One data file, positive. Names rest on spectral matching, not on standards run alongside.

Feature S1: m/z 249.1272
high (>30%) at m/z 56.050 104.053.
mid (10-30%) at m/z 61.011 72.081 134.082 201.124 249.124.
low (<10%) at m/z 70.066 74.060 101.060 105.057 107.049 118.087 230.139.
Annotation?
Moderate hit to met-val, NC(CCSC)C(=O)NC(C(=O)O)C(C)C; C10H20N2O3S as [M+H]+. The formula is firmer than the structure. Elutes at 0.6 min.
Annotated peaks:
56.050: C3H6N+
61.011: C2H5S+
70.066: C4H8N+
72.081: C4H10N+
74.060: C3H8NO+
104.053: C4H10NS+
118.087: C5H12NO2+
201.124: C9H17N2O3+

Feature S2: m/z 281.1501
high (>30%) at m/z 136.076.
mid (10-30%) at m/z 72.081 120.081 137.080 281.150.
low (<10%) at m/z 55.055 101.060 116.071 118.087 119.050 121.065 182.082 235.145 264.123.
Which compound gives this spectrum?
C14H20N2O4, [M+H]+: Tyrosyl-Valine or an isomer (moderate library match). CC(C)C(NC(=O)C(N)Cc1ccc(O)cc1)C(=O)O. Belongs to Organic acids and derivatives > Carboxylic acids and derivatives. Elutes at 0.7 min.
Annotated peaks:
72.081: C4H10N+
116.071: C5H10NO2+
118.087: C5H12NO2+
119.050: C8H7O+
121.065: C8H9O+
136.076: C8H10NO+
182.082: C9H12NO3+
235.145: C13H19N2O2+
264.123: C14H18NO4+
281.150: precursor

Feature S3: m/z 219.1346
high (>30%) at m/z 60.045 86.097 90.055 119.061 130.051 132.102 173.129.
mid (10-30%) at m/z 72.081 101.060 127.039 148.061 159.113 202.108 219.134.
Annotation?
C9H19N2O4+; most likely C9H18N2O4 as [M+H]+. No structure assigned. Likely class: Carboxylic acids and derivatives. (p = 0.99). Elutes at 0.7 min.
Chance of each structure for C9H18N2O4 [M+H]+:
Ser-Ile, CCC(C)C(NC(=O)C(N)CO)C(=O)O, p=0.05
Serylleucine, CC(C)CC(NC(=O)C(N)CO)C(=O)O, p=0.05
not listed, p=0.90
Annotated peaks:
60.045: C2H6NO+
72.081: C4H10N+
86.097: C5H12N+
90.055: C3H8NO2+
101.060: C5H9O2+
119.061: C7H7N2+
127.039: C6H7O3+
130.051: C5H8NO3+
132.102: C6H14NO2+
148.061: C5H10NO4+
159.113: C7H15N2O2+
173.129: C8H17N2O2+
202.108: C9H16NO4+
219.134: precursor

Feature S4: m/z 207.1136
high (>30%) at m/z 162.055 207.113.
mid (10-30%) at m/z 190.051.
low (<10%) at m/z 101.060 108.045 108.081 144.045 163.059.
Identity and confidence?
Composition C11H15N2O2+; not identified further. (p = 0.97). Elutes at 0.7 min.
Annotated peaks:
108.081: C7H10N+
144.045: C9H6NO+
162.055: C9H8NO2+
207.113: precursor

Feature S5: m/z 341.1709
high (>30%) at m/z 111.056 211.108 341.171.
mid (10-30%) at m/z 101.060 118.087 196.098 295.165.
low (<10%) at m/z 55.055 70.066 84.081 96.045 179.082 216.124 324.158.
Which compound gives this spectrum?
Level 4: C16H24N2O6 | [M+H]+. Elutes at 0.8 min.
Annotated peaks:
55.055: C4H7+
70.066: C4H8N+
84.081: C5H10N+
96.045: C5H6NO+
101.060: C5H9O2+
111.056: C5H7N2O+
118.087: C5H12NO2+
179.082: C9H11N2O2+
196.098: C10H14NO3+
211.108: C10H15N2O3+
216.124: C10H18NO4+
295.165: C15H23N2O4+
341.171: precursor

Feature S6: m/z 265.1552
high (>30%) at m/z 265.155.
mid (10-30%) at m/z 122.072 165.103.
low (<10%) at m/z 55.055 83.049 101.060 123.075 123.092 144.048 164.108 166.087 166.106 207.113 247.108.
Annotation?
Composition C14H21N2O3+; not identified further. (p = 0.99). Elutes at 0.8 min.
Annotated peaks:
55.055: C4H7+
83.049: C5H7O+
101.060: C5H9O2+
165.103: C9H13N2O+
166.087: C9H12NO2+
207.113: C11H15N2O2+
265.155: precursor

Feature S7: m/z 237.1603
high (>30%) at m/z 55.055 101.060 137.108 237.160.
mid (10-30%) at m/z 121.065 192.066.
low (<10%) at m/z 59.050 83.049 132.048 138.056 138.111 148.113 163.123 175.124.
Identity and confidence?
Composition C13H21N2O2+; not identified further. (p = 0.98). Elutes at 0.8 min.
Annotated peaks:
55.055: C4H7+
59.050: C3H7O+
83.049: C5H7O+
101.060: C5H9O2+
121.065: C8H9O+
137.108: C8H13N2+
138.056: C7H8NO2+
148.113: C10H14N+
163.123: C10H15N2+
175.124: C11H15N2+
237.160: precursor

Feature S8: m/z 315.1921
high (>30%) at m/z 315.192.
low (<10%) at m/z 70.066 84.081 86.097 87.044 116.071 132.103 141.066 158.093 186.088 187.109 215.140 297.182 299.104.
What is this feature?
Composition C15H27N2O5+; not identified further. This ion alone may not settle the call. (p = 0.93). Elutes at 0.8 min.
Annotated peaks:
70.066: C4H8N+
84.081: C5H10N+
86.097: C5H12N+
87.044: C4H7O2+
116.071: C5H10NO2+
132.103: C6H14NO2+
141.066: C6H9N2O2+
187.109: C8H15N2O3+
215.140: C10H19N2O3+
297.182: C15H25N2O4+
315.192: precursor

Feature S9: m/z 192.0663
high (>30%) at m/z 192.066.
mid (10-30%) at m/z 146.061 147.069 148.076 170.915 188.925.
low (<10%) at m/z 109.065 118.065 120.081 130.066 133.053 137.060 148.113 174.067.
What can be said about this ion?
Composition C10H10NO3+; not identified further. Possibly formed in the source. (p = 0.96). Elutes at 1.0 min.
Annotated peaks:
109.065: C7H9O+
118.065: C8H8N+
120.081: C8H10N+
130.066: C9H8N+
137.060: C8H9O2+
146.061: C9H8NO+
147.069: C9H9NO+•
148.076: C9H10NO+
192.066: precursor

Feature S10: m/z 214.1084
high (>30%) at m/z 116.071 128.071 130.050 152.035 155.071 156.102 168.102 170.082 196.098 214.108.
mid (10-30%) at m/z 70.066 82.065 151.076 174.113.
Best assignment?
Composition C10H16NO4+; not identified further. (p = 0.99). Elutes at 1.3 min.
Annotated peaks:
70.066: C4H8N+
82.065: C5H8N+
116.071: C5H10NO2+
128.071: C6H10NO2+
130.050: C5H8NO3+
151.076: C9H11O2+
152.035: C7H6NO3+
155.071: C8H11O3+
156.102: C8H14NO2+
168.102: C9H14NO2+
170.082: C8H12NO3+
196.098: C10H14NO3+
214.108: precursor

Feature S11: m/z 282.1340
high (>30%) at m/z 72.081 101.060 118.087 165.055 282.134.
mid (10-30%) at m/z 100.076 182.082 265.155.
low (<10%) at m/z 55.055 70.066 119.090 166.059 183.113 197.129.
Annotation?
Best ion formula, uncertain: C14H20NO5+. (p = 0.64). Elutes at 1.4 min.
Annotated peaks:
55.055: C4H7+
70.066: C4H8N+
72.081: C4H10N+
100.076: C5H10NO+
101.060: C5H9O2+
118.087: C5H12NO2+
165.055: C9H9O3+
182.082: C9H12NO3+
282.134: precursor

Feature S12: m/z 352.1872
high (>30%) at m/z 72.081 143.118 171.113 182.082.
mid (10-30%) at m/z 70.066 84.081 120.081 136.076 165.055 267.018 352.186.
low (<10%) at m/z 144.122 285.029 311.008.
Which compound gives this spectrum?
C17H26N3O5+; most likely C17H25N3O5 as [M+H]+. No structure assigned. Likely class: Polypeptides. (p = 0.96). Elutes at 1.4 min.
Chance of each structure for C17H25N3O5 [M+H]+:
Ala-Val-Tyr, CC(N)C(=O)NC(C(=O)NC(Cc1ccc(O)cc1)C(=O)O)C(C)C, p=0.51
Val-Ala-Tyr, CC(NC(=O)C(N)C(C)C)C(=O)NC(Cc1ccc(O)cc1)C(=O)O, p=0.10
Gly-Leu-Tyr, CC(C)CC(NC(=O)CN)C(=O)NC(Cc1ccc(O)cc1)C(=O)O, p=0.08
not listed, p=0.31
Annotated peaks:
70.066: C4H8N+
72.081: C4H10N+
84.081: C5H10N+
120.081: C8H10N+
136.076: C8H10NO+
143.118: C7H15N2O+
165.055: C9H9O3+
171.113: C8H15N2O2+
182.082: C9H12NO3+
352.186: precursor

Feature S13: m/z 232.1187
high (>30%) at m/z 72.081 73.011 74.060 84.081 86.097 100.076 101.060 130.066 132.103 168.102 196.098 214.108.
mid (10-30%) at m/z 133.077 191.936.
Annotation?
Best ion formula, uncertain: C10H18NO5+. (p = 0.80). Elutes at 1.4 min.
Annotated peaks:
72.081: C4H10N+
74.060: C3H8NO+
84.081: C5H10N+
86.097: C5H12N+
100.076: C5H10NO+
101.060: C5H9O2+
130.066: C9H8N+
132.103: C6H14NO2+
168.102: C9H14NO2+
196.098: C10H14NO3+
214.108: C10H16NO4+

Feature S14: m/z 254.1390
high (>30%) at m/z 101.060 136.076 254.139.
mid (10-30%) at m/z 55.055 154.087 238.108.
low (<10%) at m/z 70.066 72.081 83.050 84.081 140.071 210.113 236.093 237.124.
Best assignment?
Composition C13H20NO4+; not identified further. (p = 0.93). Elutes at 1.6 min.
Annotated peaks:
55.055: C4H7+
70.066: C4H8N+
72.081: C4H10N+
83.050: C5H7O+
84.081: C5H10N+
101.060: C5H9O2+
136.076: C8H10NO+
140.071: C7H10NO2+
154.087: C8H12NO2+
210.113: C11H16NO3+
238.108: C12H16NO4+
254.139: precursor

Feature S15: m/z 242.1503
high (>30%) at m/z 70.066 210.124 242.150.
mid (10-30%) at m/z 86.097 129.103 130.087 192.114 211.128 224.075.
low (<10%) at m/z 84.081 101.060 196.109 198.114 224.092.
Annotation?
C11H20N3O3+; most likely C11H19N3O3 as [M+H]+. No structure assigned. (p = 0.79). Elutes at 1.6 min.
Annotated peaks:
70.066: C4H8N+
84.081: C5H10N+
86.097: C5H12N+
101.060: C5H9O2+
129.103: C6H13N2O+
130.087: C6H12NO2+
192.114: C10H14N3O+
196.109: C9H14N3O2+
198.114: C10H16NO3+
210.124: C10H16N3O2+
242.150: precursor

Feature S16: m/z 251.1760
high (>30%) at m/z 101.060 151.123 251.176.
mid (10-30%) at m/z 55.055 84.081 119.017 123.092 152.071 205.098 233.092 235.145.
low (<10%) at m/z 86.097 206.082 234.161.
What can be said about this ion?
Composition C14H23N2O2+; not identified further. (p = 0.99). Elutes at 1.7 min.
Annotated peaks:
55.055: C4H7+
84.081: C5H10N+
86.097: C5H12N+
101.060: C5H9O2+
123.092: C7H11N2+
151.123: C9H15N2+
152.071: C8H10NO2+
235.145: C13H19N2O2+
251.176: precursor

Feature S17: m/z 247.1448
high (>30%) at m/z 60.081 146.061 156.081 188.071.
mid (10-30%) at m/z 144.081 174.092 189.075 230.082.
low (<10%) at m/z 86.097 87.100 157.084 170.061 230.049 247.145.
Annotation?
Composition C14H19N2O2+; not identified further. (p = 1.00). Elutes at 1.7 min.
Annotated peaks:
60.081: C3H10N+
86.097: C5H12N+
144.081: C10H10N+
146.061: C9H8NO+
156.081: C11H10N+
170.061: C11H8NO+
174.092: C11H12NO+
188.071: C11H10NO2+
247.145: precursor

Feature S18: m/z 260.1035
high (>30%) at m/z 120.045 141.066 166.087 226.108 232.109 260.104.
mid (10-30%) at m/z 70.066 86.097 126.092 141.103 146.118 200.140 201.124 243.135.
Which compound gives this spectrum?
Composition C13H14N3O3+; not identified further. This ion alone may not settle the call. (p = 0.95). Elutes at 1.8 min.
Annotated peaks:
70.066: C4H8N+
120.045: C7H6NO+
141.066: C6H9N2O2+
166.087: C9H12NO2+
232.109: C12H14N3O2+
260.104: precursor

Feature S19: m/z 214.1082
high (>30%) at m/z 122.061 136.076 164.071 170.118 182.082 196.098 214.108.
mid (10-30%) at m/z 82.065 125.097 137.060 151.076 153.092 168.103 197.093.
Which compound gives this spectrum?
C10H16NO4+; most likely C10H15NO4 as [M+H]+. No structure assigned. (p = 0.92). Elutes at 1.8 min.
Annotated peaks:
82.065: C5H8N+
122.061: C7H8NO+
125.097: C8H13O+
136.076: C8H10NO+
137.060: C8H9O2+
151.076: C9H11O2+
153.092: C9H13O2+
164.071: C9H10NO2+
168.103: C9H14NO2+
170.118: C9H16NO2+
182.082: C9H12NO3+
196.098: C10H14NO3+
214.108: precursor

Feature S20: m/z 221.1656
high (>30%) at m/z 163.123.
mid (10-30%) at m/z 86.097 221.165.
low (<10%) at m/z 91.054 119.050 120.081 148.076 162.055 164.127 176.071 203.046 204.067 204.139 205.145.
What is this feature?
C13H21N2O+; most likely C13H20N2O as [M+H]+. No structure assigned. Likely class: Benzene and substituted derivatives. (p = 0.91). Elutes at 1.8 min.
Chance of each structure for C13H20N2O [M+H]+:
N-(5-aminopentyl)-2-phenylacetamide, NCCCCCNC(=O)Cc1ccccc1 (in silico), p=0.20
not listed, p=0.80
Annotated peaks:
86.097: C5H12N+
91.054: C7H7+
119.050: C8H7O+
163.123: C10H15N2+
204.139: C13H18NO+
221.165: precursor

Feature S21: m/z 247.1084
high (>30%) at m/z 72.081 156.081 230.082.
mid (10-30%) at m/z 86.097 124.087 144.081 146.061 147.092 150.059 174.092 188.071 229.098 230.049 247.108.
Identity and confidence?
C13H15N2O3+; most likely C13H14N2O3 as [M+H]+. No structure assigned. (p = 0.87). Elutes at 1.9 min.
Chance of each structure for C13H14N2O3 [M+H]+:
O=C(O)C1Cc2c([nH]c3ccccc23)C(CO)N1, p=0.27
N-Acetyltryptophan, CC(=O)NC(Cc1c[nH]c2ccccc12)C(=O)O, p=0.04
not listed, p=0.69
Annotated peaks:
72.081: C4H10N+
144.081: C10H10N+
146.061: C9H8NO+
147.092: C9H11N2+
156.081: C11H10N+
174.092: C11H12NO+
188.071: C11H10NO2+
229.098: C13H13N2O2+
230.082: C13H12NO3+
247.108: precursor

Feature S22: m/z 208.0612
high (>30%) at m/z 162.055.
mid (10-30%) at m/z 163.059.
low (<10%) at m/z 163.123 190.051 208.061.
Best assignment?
C10H10NO4+; most likely C10H9NO4 as [M+H]+. No structure assigned. (p = 0.91). Elutes at 1.9 min.
Annotated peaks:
162.055: C9H8NO2+
190.051: C10H8NO3+
208.061: precursor

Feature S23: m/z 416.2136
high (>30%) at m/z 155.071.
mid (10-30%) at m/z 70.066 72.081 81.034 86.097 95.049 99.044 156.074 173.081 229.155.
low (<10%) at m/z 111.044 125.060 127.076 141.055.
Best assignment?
Composition C16H34NO11+; not identified further. Likely class: Organooxygen compounds. (p = 0.97). Elutes at 1.9 min.
Annotated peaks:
81.034: C5H5O+
95.049: C6H7O+
99.044: C5H7O2+
111.044: C6H7O2+
125.060: C7H9O2+
127.076: C7H11O2+
141.055: C7H9O3+
155.071: C8H11O3+
173.081: C8H13O4+

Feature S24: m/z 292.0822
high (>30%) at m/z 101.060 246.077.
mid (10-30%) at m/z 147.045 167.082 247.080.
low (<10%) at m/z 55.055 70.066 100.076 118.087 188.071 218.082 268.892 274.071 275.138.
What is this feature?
C14H14NO6+; most likely C14H13NO6 as [M+H]+. No structure assigned. (p = 0.90). Elutes at 1.9 min.
Annotated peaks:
55.055: C4H7+
70.066: C4H8N+
101.060: C5H9O2+
147.045: C9H7O2+
188.071: C11H10NO2+
218.082: C12H12NO3+
246.077: C13H12NO4+
274.071: C14H12NO5+

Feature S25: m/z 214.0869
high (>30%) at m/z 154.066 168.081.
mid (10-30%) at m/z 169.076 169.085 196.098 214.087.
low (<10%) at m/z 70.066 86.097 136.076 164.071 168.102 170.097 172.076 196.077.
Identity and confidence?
Composition C13H12NO2+; not identified further. (p = 1.00). Elutes at 2.1 min.
Annotated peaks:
154.066: C11H8N+
164.071: C9H10NO2+
168.081: C12H10N+
170.097: C12H12N+
172.076: C11H10NO+
196.077: C13H10NO+
214.087: precursor

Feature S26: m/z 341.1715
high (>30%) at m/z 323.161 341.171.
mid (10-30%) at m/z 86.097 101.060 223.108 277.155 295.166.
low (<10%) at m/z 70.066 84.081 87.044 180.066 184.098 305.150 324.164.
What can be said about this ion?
C16H25N2O6+; most likely C16H24N2O6 as [M+H]+. No structure assigned. (p = 0.86). Elutes at 2.2 min.
Chance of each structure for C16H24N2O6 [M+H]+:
Miridesap, O=C(O)C1CCCN1C(=O)CCCCC(=O)N1CCCC1C(=O)O, p=0.20
2,11-diethyl-3,10-diimino-4,9-dioxododecanedioic acid, CCC(C(=N)C(=O)CCCCC(=O)C(=N)C(CC)C(=O)O)C(=O)O, p=0.06
CC(C)C(C(=O)O)N1C(=O)C=C(CC(N)CCCCC(=O)O)C1=O, p=0.05
CC(C)C1C(=O)N2CCCC2C2(O)OC(C(=O)O)(C(C)C)C(=O)N12, p=0.03
not listed, p=0.66
Annotated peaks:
70.066: C4H8N+
84.081: C5H10N+
86.097: C5H12N+
87.044: C4H7O2+
101.060: C5H9O2+
180.066: C9H10NO3+
184.098: C9H14NO3+
223.108: C11H15N2O3+
277.155: C15H21N2O3+
295.166: C15H23N2O4+
305.150: C16H21N2O4+
323.161: C16H23N2O5+
341.171: precursor

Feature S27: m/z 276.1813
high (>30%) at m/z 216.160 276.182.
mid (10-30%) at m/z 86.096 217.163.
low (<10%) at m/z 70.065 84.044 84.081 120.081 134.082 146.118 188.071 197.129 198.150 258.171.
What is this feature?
C13H26NO5+; most likely C13H25NO5 as [M+H]+. No structure assigned. (p = 0.88). Elutes at 2.3 min.
Annotated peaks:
70.065: C4H8N+
84.044: C4H6NO+
84.081: C5H10N+
86.096: C5H12N+
120.081: C8H10N+
134.082: C5H12NO3+
146.118: C7H16NO2+
198.150: C11H20NO2+
216.160: C11H22NO3+
258.171: C13H24NO4+
276.182: precursor

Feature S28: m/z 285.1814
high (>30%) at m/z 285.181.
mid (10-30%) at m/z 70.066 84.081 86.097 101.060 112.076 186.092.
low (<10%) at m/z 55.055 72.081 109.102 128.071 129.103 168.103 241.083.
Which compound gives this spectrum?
Best ion formula, uncertain: C14H25N2O4+. (p = 0.56). Elutes at 2.3 min.
Annotated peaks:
55.055: C4H7+
70.066: C4H8N+
72.081: C4H10N+
84.081: C5H10N+
86.097: C5H12N+
101.060: C5H9O2+
109.102: C8H13+
112.076: C6H10NO+
128.071: C6H10NO2+
129.103: C6H13N2O+
168.103: C9H14NO2+
186.092: C12H12NO+
285.181: precursor

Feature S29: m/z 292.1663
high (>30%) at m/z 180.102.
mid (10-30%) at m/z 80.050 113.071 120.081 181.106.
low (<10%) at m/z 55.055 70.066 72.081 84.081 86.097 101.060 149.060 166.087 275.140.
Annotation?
Best ion formula, uncertain: C15H22N3O3+. (p = 0.68). Elutes at 2.3 min.
Annotated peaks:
55.055: C4H7+
70.066: C4H8N+
72.081: C4H10N+
80.050: C5H6N+
84.081: C5H10N+
86.097: C5H12N+
101.060: C5H9O2+
113.071: C5H9N2O+
120.081: C8H10N+
149.060: C9H9O2+
166.087: C9H12NO2+
180.102: C10H14NO2+

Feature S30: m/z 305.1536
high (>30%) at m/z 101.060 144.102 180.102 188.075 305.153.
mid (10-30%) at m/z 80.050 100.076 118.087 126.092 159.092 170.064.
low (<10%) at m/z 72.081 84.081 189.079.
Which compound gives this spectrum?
C13H25N2O4S+; most likely C13H24N2O4S as [M+H]+. No structure assigned. Likely class: Carboxylic acids and derivatives. (p = 0.80). Elutes at 2.3 min.
Annotated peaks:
72.081: C4H10N+
80.050: C5H6N+
84.081: C5H10N+
100.076: C5H10NO+
101.060: C5H9O2+
118.087: C5H12NO2+
126.092: C7H12NO+
144.102: C7H14NO2+
159.092: C10H11N2+
170.064: C8H12NOS+
180.102: C10H14NO2+
188.075: C8H14NO2S+
305.153: precursor

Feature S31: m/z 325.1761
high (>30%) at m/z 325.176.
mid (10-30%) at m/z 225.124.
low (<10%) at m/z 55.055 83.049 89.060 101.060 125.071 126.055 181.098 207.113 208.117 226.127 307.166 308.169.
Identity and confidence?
Best ion formula, uncertain: C16H25N2O5+. (p = 0.80). Elutes at 2.4 min.
Annotated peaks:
55.055: C4H7+
83.049: C5H7O+
89.060: C4H9O2+
101.060: C5H9O2+
125.071: C6H9N2O+
126.055: C6H8NO2+
181.098: C9H13N2O2+
207.113: C11H15N2O2+
225.124: C11H17N2O3+
307.166: C16H23N2O4+
325.176: precursor

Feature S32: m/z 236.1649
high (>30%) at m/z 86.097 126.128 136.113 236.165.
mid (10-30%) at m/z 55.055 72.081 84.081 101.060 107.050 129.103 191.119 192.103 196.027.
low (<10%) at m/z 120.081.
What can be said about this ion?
Composition C14H22NO2+; not identified further. (p = 0.93). Elutes at 2.5 min.
Annotated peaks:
55.055: C4H7+
72.081: C4H10N+
84.081: C5H10N+
86.097: C5H12N+
101.060: C5H9O2+
107.050: C7H7O+
120.081: C8H10N+
126.128: C8H16N+
136.113: C9H14N+
192.103: C11H14NO2+
236.165: precursor

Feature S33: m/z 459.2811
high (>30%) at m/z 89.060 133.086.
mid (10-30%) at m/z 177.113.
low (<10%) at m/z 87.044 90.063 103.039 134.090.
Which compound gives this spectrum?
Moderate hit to decaethylene glycol, OCCOCCOCCOCCOCCOCCOCCOCCOCCOCCO; C20H42O11 as [M+H]+. The formula is firmer than the structure. Elutes at 2.6 min.
Annotated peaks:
87.044: C4H7O2+
89.060: C4H9O2+
133.086: C6H13O3+
177.113: C8H17O4+

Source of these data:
Sample origin: Homo sapiens
Acquired on: Q Exactive
Preparation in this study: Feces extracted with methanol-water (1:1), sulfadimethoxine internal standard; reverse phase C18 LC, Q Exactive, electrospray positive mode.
Sample metadata: material form: lyophilized; material: feces; treatment: vegan diet; method: Q Exactive, C18 reverse phase, positive mode; extract: methanol-water (1:1)
Dataset: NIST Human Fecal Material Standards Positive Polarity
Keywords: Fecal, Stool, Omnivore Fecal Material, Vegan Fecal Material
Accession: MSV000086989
